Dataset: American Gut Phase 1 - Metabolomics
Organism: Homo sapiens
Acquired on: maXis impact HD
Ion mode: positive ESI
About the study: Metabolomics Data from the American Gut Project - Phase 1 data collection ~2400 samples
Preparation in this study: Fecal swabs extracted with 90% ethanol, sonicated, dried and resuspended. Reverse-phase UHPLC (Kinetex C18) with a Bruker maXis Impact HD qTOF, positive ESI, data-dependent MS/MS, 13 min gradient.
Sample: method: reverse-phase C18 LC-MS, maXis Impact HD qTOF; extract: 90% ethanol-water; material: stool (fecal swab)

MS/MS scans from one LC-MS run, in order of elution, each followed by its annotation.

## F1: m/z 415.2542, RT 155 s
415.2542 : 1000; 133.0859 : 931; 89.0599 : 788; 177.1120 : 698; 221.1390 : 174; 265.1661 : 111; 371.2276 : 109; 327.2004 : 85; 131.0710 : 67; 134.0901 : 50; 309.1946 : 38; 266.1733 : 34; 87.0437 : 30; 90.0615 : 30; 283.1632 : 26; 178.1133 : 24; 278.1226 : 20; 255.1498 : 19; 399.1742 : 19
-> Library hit: Nonaethylene glycol; C18H38O10; [M+H]+; OCCOCCOCCOCCOCCOCCOCCOCCOCCO.
Annotated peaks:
- 415.2542 = C18H39O10+ precursor
- 371.2276 = C16H35O9+ loss of C2H4O
- 327.2004 = C14H31O8+ loss of C4H8O2
- 221.1390 = C10H21O5+
- 177.1120 = C8H17O4+
- 133.0859 = C6H13O3+
- 131.0710 = C6H11O3+
- 89.0599 = C4H9O2+
- 87.0437 = C4H7O2+

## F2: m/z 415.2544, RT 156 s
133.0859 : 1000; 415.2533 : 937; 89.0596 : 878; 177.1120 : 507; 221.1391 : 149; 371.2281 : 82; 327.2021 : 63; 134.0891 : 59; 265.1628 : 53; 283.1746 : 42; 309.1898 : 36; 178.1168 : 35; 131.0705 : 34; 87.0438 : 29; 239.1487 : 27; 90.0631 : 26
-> Putatively Nonaethylene glycol (C18H38O10, [M+H]+): OCCOCCOCCOCCOCCOCCOCCOCCOCCO.
Annotated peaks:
- 415.2533 = C18H39O10+ precursor
- 371.2281 = C16H35O9+ loss of C2H4O
- 327.2021 = C14H31O8+ loss of C4H8O2
- 309.1898 = C14H29O7+
- 283.1746 = C12H27O7+
- 265.1628 = C12H25O6+
- 239.1487 = C10H23O6+
- 221.1391 = C10H21O5+
- 177.1120 = C8H17O4+
- 133.0859 = C6H13O3+
- 131.0705 = C6H11O3+
- 89.0596 = C4H9O2+
- 87.0438 = C4H7O2+

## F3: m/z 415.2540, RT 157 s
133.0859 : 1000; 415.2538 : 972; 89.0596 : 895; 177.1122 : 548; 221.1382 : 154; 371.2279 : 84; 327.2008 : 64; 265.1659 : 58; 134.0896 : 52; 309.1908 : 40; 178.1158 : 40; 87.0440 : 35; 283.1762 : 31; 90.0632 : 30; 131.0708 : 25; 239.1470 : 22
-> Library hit: Nonaethylene glycol; C18H38O10; [M+H]+; OCCOCCOCCOCCOCCOCCOCCOCCOCCO.
Annotated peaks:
- 415.2538 = C18H39O10+ precursor
- 371.2279 = C16H35O9+ loss of C2H4O
- 327.2008 = C14H31O8+ loss of C4H8O2
- 309.1908 = C14H29O7+
- 283.1762 = C12H27O7+
- 239.1470 = C10H23O6+
- 221.1382 = C10H21O5+
- 177.1122 = C8H17O4+
- 133.0859 = C6H13O3+
- 131.0708 = C6H11O3+
- 89.0596 = C4H9O2+
- 87.0440 = C4H7O2+

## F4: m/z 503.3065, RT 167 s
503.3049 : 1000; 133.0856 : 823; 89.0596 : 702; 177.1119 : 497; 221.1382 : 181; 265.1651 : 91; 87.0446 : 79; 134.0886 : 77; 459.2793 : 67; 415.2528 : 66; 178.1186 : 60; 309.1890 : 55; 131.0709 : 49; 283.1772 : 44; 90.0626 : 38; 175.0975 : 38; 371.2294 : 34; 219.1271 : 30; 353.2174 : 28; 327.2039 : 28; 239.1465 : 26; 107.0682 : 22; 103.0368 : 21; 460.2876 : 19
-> C22H46O12, seen as [M+H]+. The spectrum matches undecaethylene glycol, OCCOCCOCCOCCOCCOCCOCCOCCOCCOCCOCCO (MSI level 2).
Annotated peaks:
- 503.3049 = C22H47O12+ precursor
- 265.1651 = C12H25O6+
- 221.1382 = C10H21O5+
- 177.1119 = C8H17O4+
- 133.0856 = C6H13O3+
- 131.0709 = C6H11O3+
- 89.0596 = C4H9O2+
- 87.0446 = C4H7O2+

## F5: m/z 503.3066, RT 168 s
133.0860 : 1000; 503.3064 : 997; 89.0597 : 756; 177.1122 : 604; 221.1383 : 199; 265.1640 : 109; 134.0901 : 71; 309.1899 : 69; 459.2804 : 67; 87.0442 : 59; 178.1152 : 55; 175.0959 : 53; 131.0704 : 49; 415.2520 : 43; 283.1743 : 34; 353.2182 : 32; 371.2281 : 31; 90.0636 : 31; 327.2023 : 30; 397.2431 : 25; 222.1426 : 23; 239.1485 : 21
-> Neutral formula C22H46O12 ([M+H]+); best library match undecaethylene glycol, SMILES OCCOCCOCCOCCOCCOCCOCCOCCOCCOCCOCCO.
Annotated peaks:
- 503.3064 = C22H47O12+ precursor
- 459.2804 = C20H43O11+ loss of C2H4O
- 327.2023 = C14H31O8+
- 283.1743 = C12H27O7+
- 265.1640 = C12H25O6+
- 239.1485 = C10H23O6+
- 221.1383 = C10H21O5+
- 177.1122 = C8H17O4+
- 175.0959 = C8H15O4+
- 133.0860 = C6H13O3+
- 131.0704 = C6H11O3+
- 89.0597 = C4H9O2+
- 87.0442 = C4H7O2+

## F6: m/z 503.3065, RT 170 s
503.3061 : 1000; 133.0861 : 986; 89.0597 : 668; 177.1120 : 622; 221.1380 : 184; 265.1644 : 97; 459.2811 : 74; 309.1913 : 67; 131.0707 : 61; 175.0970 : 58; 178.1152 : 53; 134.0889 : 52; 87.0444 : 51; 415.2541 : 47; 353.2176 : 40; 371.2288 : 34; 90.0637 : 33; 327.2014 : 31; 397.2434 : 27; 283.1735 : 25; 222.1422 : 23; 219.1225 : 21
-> Level 2: undecaethylene glycol | C22H46O12 | [M+H]+ | OCCOCCOCCOCCOCCOCCOCCOCCOCCOCCOCCO.
Annotated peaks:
- 503.3061 = C22H47O12+ precursor
- 459.2811 = C20H43O11+ loss of C2H4O
- 327.2014 = C14H31O8+
- 283.1735 = C12H27O7+
- 265.1644 = C12H25O6+
- 221.1380 = C10H21O5+
- 177.1120 = C8H17O4+
- 175.0970 = C8H15O4+
- 133.0861 = C6H13O3+
- 131.0707 = C6H11O3+
- 89.0597 = C4H9O2+
- 87.0444 = C4H7O2+

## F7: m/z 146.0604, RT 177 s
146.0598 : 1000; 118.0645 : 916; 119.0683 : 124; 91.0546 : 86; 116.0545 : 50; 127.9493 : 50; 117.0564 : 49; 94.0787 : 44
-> The ion is C9H8NO+. Confidence 1.00.
Annotated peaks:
- 146.0598 = C9H8NO+ precursor
- 118.0645 = C8H8N+ loss of CO
- 91.0546 = C7H7+ loss of C2HNO

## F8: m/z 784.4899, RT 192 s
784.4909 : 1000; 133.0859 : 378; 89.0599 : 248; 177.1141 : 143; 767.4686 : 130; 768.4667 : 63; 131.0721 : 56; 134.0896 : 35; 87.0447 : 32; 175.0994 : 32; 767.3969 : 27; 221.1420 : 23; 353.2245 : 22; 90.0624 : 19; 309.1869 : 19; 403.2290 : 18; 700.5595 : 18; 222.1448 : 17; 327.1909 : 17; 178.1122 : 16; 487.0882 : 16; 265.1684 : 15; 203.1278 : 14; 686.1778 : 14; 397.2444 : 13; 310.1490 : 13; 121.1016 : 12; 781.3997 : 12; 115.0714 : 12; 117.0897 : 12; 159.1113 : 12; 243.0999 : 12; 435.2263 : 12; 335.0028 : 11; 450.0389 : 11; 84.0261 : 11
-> The ion is C34H74NO18+. Confidence 0.93.
Annotated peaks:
- 784.4909 = C34H74NO18+ precursor
- 353.2245 = C27H29+
- 177.1141 = C11H15NO+•
- 133.0859 = C6H13O3+
- 89.0599 = C4H9O2+
- 87.0447 = C4H7O2+

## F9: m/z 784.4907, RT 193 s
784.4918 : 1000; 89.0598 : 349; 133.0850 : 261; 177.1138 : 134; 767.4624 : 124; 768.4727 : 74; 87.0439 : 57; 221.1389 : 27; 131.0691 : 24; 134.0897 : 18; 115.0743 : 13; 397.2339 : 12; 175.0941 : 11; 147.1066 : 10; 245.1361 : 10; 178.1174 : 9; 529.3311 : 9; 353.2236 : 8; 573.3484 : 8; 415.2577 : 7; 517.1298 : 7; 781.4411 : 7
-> The ion is C34H74NO18+. Confidence 0.93.
Annotated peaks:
- 784.4918 = C34H74NO18+ precursor
- 767.4624 = C34H71O18+ loss of NH3
- 221.1389 = C10H21O5+
- 177.1138 = C11H15NO+•
- 133.0850 = C6H13O3+
- 131.0691 = C6H11O3+
- 89.0598 = C4H9O2+
- 87.0439 = C4H7O2+

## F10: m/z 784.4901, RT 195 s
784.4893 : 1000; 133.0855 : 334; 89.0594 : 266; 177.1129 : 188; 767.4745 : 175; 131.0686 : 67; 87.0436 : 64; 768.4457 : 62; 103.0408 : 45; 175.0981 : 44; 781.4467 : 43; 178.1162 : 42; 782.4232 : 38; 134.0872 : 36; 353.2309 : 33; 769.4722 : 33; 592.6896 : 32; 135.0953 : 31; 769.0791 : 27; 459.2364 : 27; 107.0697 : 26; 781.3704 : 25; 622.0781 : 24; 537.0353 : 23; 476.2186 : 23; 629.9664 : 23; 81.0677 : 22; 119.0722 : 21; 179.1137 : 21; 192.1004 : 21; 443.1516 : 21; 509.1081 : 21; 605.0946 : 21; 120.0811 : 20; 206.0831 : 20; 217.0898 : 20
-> Best structure, with high confidence: HO-PEG17-OH, OCCOCCOCCOCCOCCOCCOCCOCCOCCOCCOCCOCCOCCOCCOCCOCCOCCO (C34H70O18, [M+NH4]+). Class: Organooxygen compounds. Confidence 0.98.
Possible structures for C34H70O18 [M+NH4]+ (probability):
- HO-PEG17-OH, OCCOCCOCCOCCOCCOCCOCCOCCOCCOCCOCCOCCOCCOCCOCCOCCOCCO, p=0.98
- other, p=0.02
Annotated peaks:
- 784.4893 = C34H74NO18+ precursor
- 353.2309 = C20H33O5+
- 192.1004 = C11H14NO2+
- 177.1129 = C8H17O4+
- 175.0981 = C11H13NO+•
- 133.0855 = C6H13O3+
- 107.0697 = C4H11O3+
- 89.0594 = C4H9O2+
- 87.0436 = C4H7O2+

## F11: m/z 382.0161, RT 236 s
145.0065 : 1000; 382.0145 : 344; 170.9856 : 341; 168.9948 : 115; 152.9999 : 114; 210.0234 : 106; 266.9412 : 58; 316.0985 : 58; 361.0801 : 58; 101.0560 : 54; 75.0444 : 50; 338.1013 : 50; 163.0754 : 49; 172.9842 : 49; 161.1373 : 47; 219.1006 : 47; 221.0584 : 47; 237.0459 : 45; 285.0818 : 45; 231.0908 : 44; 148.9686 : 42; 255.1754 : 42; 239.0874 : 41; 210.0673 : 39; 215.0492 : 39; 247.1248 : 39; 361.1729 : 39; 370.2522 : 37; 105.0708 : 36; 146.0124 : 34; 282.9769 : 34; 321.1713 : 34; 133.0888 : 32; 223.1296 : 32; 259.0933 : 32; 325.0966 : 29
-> C14H12N3O6S2+; most likely C14H11N3O6S2 as [M+H]+. No structure assigned. Confidence 0.91.
Possible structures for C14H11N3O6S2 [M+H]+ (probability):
- 5'-Carboxy meloxicam, CN1C(C(=O)Nc2ncc(C(=O)O)s2)=C(O)c2ccccc2S1(=O)=O, p=0.30
- CN1C(C(=O)Nc2ncc(C(=O)O)s2)C(=O)c2ccccc2S1(=O)=O (in silico), p=0.10
- other, p=0.60
Annotated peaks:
- 382.0145 = C14H12N3O6S2+ precursor
- 172.9842 = C5H5N2OS2+
- 170.9856 = C5H3N2O3S+
- 168.9948 = C7H5O3S+
- 152.9999 = C7H5O2S+
- 145.0065 = C4H5N2O2S+

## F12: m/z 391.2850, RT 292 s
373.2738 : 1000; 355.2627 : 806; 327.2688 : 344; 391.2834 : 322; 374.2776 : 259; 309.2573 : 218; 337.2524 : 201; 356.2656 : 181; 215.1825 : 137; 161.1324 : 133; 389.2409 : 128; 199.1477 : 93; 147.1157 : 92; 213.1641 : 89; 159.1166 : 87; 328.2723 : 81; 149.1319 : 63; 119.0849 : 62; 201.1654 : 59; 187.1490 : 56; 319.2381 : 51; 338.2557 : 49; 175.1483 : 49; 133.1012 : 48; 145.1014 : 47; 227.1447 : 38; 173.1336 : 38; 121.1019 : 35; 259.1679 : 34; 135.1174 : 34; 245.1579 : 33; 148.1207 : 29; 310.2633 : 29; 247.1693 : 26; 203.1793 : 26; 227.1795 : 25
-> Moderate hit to 12-Ketolithocholic acid, CC(CCC(=O)O)C1CCC2C3CCC4CC(O)CCC4(C)C3CC(=O)C12C; C24H38O4 as [M+H]+. The formula is firmer than the structure.
Annotated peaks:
- 391.2834 = C24H39O4+ precursor
- 373.2738 = C24H37O3+ loss of H2O
- 355.2627 = C24H35O2+ loss of 2 H2O
- 337.2524 = C24H33O+ loss of 3 H2O
- 327.2688 = C23H35O+ loss of CH2O2 + H2O
- 309.2573 = C23H33+ loss of CH6O4
- 259.1679 = C17H23O2+
- 247.1693 = C16H23O2+
- 227.1795 = C17H23+
- 213.1641 = C16H21+
- 199.1477 = C15H19+
- 175.1483 = C13H19+
- 161.1324 = C12H17+
- 159.1166 = C12H15+
- 149.1319 = C11H17+
- 147.1157 = C11H15+
- 145.1014 = C11H13+
- 135.1174 = C10H15+
- 133.1012 = C10H13+
- 121.1019 = C9H13+
- 119.0849 = C9H11+

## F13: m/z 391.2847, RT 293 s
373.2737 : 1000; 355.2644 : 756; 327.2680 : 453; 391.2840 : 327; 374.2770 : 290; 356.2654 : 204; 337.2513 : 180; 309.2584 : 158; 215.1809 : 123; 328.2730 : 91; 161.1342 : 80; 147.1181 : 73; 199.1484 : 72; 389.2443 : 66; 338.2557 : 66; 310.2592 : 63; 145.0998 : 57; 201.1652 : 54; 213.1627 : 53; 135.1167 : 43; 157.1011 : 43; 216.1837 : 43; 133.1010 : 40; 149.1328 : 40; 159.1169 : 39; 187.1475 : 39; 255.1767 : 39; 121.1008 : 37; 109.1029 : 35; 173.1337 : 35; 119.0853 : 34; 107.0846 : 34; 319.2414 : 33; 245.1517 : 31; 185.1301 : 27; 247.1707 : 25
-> Level 3: C24H38O4 | [M+H]+ | 12-Ketolithocholic acid or isomer | CC(CCC(=O)O)C1CCC2C3CCC4CC(O)CCC4(C)C3CC(=O)C12C.
Annotated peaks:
- 391.2840 = C24H39O4+ precursor
- 373.2737 = C24H37O3+ loss of H2O
- 355.2644 = C24H35O2+ loss of 2 H2O
- 337.2513 = C24H33O+ loss of 3 H2O
- 327.2680 = C23H35O+ loss of CH2O2 + H2O
- 319.2414 = C24H31+ loss of H8O4
- 309.2584 = C23H33+ loss of CH6O4
- 245.1517 = C16H21O2+
- 213.1627 = C16H21+
- 199.1484 = C15H19+
- 187.1475 = C14H19+
- 159.1169 = C12H15+
- 157.1011 = C12H13+
- 149.1328 = C11H17+
- 135.1167 = C10H15+
- 133.1010 = C10H13+
- 121.1008 = C9H13+
- 119.0853 = C9H11+
- 107.0846 = C8H11+

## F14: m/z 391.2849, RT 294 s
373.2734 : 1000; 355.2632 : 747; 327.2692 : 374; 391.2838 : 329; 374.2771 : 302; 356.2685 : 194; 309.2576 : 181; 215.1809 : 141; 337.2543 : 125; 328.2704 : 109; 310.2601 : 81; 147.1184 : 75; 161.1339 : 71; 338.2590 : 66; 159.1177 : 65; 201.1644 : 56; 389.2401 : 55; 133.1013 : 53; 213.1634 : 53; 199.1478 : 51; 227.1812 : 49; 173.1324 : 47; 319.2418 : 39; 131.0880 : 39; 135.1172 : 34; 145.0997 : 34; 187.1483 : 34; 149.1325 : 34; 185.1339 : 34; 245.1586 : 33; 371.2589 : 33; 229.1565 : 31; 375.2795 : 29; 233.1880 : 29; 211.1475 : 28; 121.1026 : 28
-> [M+H]+ of C24H38O4. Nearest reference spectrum 12-Ketolithocholic acid, CC(CCC(=O)O)C1CCC2C3CCC4CC(O)CCC4(C)C3CC(=O)C12C; the fit is partial, so an isomer is as likely.
Annotated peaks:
- 391.2838 = C24H39O4+ precursor
- 373.2734 = C24H37O3+ loss of H2O
- 355.2632 = C24H35O2+ loss of 2 H2O
- 327.2692 = C23H35O+ loss of CH2O2 + H2O
- 319.2418 = C24H31+ loss of H8O4
- 309.2576 = C23H33+ loss of CH6O4
- 213.1634 = C16H21+
- 211.1475 = C16H19+
- 201.1644 = C15H21+
- 199.1478 = C15H19+
- 187.1483 = C14H19+
- 173.1324 = C13H17+
- 149.1325 = C11H17+
- 135.1172 = C10H15+
- 133.1013 = C10H13+

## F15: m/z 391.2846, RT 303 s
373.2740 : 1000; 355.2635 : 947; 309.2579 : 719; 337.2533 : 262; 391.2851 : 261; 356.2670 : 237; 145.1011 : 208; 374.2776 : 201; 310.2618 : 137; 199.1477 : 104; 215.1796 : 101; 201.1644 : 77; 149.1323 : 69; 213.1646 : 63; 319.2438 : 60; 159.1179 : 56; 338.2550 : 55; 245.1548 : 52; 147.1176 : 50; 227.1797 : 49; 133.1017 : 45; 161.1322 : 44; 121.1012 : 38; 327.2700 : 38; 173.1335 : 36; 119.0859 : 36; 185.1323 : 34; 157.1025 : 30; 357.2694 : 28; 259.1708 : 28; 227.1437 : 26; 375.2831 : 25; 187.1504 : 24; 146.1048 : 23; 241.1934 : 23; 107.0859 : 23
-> Neutral formula C24H38O4 ([M+H]+); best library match 12-Ketolithocholic acid, SMILES CC(CCC(=O)O)C1CCC2C3CCC4CC(O)CCC4(C)C3CC(=O)C12C.
Annotated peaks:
- 391.2851 = C24H39O4+ precursor
- 373.2740 = C24H37O3+ loss of H2O
- 355.2635 = C24H35O2+ loss of 2 H2O
- 337.2533 = C24H33O+ loss of 3 H2O
- 309.2579 = C23H33+ loss of CH6O4
- 227.1797 = C17H23+
- 215.1796 = C16H23+
- 213.1646 = C16H21+
- 201.1644 = C15H21+
- 199.1477 = C15H19+
- 161.1322 = C12H17+
- 149.1323 = C11H17+
- 145.1011 = C11H13+

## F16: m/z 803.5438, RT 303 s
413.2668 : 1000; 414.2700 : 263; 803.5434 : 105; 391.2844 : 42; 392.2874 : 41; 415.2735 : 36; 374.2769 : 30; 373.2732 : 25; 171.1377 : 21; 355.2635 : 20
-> The ion is C48H76NaO8+. Confidence 1.00.
Annotated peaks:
- 803.5434 = C48H76NaO8+ precursor
- 391.2844 = C24H39O4+

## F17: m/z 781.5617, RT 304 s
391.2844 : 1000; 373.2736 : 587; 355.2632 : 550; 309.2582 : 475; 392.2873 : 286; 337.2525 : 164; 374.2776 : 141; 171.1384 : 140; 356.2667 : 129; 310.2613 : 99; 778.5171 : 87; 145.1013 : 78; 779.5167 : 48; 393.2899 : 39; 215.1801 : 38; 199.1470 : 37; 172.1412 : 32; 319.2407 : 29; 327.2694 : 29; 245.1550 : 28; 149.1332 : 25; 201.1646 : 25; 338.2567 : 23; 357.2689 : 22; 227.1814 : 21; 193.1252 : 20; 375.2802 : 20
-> The ion is C48H77O8+. Confidence 1.00.
Annotated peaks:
- 391.2844 = C24H39O4+
- 373.2736 = C24H37O3+
- 355.2632 = C24H35O2+
- 337.2525 = C24H33O+
- 309.2582 = C23H33+
- 171.1384 = C10H19O2+
- 145.1013 = C11H13+

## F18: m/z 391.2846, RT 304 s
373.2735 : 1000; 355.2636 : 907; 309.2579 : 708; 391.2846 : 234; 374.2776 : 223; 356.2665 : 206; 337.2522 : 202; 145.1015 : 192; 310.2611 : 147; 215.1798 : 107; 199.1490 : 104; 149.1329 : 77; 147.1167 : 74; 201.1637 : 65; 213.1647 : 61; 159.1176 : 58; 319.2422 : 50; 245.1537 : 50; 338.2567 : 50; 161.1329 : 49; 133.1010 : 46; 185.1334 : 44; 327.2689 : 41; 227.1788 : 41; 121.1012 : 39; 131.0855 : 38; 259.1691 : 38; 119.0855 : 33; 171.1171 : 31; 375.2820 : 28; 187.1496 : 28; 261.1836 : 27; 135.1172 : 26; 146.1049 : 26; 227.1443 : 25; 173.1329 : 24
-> [M+H]+ of C24H38O4. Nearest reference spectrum 12-Ketolithocholic acid, C1CC(O)CC2CCC3C(CC(=O)C4(C)C(C(C)CCC(=O)O)CCC34)C12C; the fit is partial, so an isomer is as likely.
Annotated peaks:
- 391.2846 = C24H39O4+ precursor
- 373.2735 = C24H37O3+ loss of H2O
- 355.2636 = C24H35O2+ loss of 2 H2O
- 337.2522 = C24H33O+ loss of 3 H2O
- 327.2689 = C23H35O+ loss of CH2O2 + H2O
- 319.2422 = C24H31+ loss of H8O4
- 309.2579 = C23H33+ loss of CH6O4
- 259.1691 = C17H23O2+
- 245.1537 = C16H21O2+
- 227.1788 = C17H23+
- 215.1798 = C16H23+
- 213.1647 = C16H21+
- 201.1637 = C15H21+
- 173.1329 = C13H17+
- 171.1171 = C13H15+
- 161.1329 = C12H17+
- 149.1329 = C11H17+
- 147.1167 = C11H15+
- 145.1015 = C11H13+
- 135.1172 = C10H15+
- 133.1010 = C10H13+
- 131.0855 = C10H11+
- 121.1012 = C9H13+
- 119.0855 = C9H11+
